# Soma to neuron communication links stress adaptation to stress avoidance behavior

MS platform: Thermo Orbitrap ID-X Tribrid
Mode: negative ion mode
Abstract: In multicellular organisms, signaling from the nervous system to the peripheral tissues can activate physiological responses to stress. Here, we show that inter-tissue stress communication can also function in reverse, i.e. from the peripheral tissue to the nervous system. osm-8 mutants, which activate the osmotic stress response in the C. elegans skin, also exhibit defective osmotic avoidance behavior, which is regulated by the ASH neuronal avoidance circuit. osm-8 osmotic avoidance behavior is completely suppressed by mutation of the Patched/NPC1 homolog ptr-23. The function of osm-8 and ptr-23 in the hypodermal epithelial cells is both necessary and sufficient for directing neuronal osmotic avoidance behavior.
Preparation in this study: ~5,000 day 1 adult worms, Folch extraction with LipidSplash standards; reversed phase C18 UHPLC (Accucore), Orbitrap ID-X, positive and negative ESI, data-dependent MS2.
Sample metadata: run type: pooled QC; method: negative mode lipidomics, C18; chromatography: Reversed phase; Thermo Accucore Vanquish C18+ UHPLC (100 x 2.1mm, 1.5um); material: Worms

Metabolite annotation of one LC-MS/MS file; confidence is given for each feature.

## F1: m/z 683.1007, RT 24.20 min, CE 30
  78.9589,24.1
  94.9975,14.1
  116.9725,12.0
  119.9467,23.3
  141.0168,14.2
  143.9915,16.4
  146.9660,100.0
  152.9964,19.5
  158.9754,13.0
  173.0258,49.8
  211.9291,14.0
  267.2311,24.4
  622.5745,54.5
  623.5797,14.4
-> Not annotated.

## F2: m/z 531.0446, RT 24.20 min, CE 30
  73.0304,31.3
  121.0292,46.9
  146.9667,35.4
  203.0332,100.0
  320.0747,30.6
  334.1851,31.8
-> No annotation.

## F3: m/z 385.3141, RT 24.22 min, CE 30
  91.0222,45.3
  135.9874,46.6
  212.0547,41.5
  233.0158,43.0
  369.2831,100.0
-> No annotation.

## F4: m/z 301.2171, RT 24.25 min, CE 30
  59.0140,9.4 (C2H3O2-)
  121.0293,100.0 (C7H5O2- (C13H24 lost))
  134.0260,8.4
  172.0042,9.5
  301.2173,21.6 (precursor)
-> Ion formula C20H29O2-; adduct and structure open.

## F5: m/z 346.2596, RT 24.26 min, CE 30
  51.9225,9.3
  59.0138,100.0 (C2H3O2-)
  61.9885,10.8
  66.9546,10.8
  84.9749,10.3
  120.1548,11.9
  121.0295,16.1 (C7H5O2-)
  235.9741,34.3
-> Ion formula C18H36NO5-; adduct and structure open.

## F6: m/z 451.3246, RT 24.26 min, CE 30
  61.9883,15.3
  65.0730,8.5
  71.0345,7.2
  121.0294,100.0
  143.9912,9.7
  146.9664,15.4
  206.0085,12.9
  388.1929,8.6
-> Unknown.

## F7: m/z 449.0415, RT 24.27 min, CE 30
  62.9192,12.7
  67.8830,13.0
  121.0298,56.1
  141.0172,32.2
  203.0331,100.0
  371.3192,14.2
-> Unassigned.

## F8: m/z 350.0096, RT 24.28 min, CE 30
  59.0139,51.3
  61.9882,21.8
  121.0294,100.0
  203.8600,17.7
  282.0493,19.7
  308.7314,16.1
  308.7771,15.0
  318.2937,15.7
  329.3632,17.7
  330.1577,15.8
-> No annotation.

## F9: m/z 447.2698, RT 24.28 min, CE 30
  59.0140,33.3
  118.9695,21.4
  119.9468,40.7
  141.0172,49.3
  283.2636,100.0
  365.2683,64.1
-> No confident match or formula.

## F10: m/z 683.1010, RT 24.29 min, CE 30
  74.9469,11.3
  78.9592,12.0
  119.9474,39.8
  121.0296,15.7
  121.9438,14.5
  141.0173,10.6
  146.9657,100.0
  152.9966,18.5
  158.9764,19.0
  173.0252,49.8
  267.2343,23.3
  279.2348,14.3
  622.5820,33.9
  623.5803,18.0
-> Not annotated.

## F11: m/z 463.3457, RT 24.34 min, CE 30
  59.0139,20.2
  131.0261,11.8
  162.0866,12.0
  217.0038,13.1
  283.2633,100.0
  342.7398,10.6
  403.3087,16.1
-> No confident match or formula.

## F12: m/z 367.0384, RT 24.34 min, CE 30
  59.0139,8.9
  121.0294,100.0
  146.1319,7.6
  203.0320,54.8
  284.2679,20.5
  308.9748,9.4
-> No annotation.
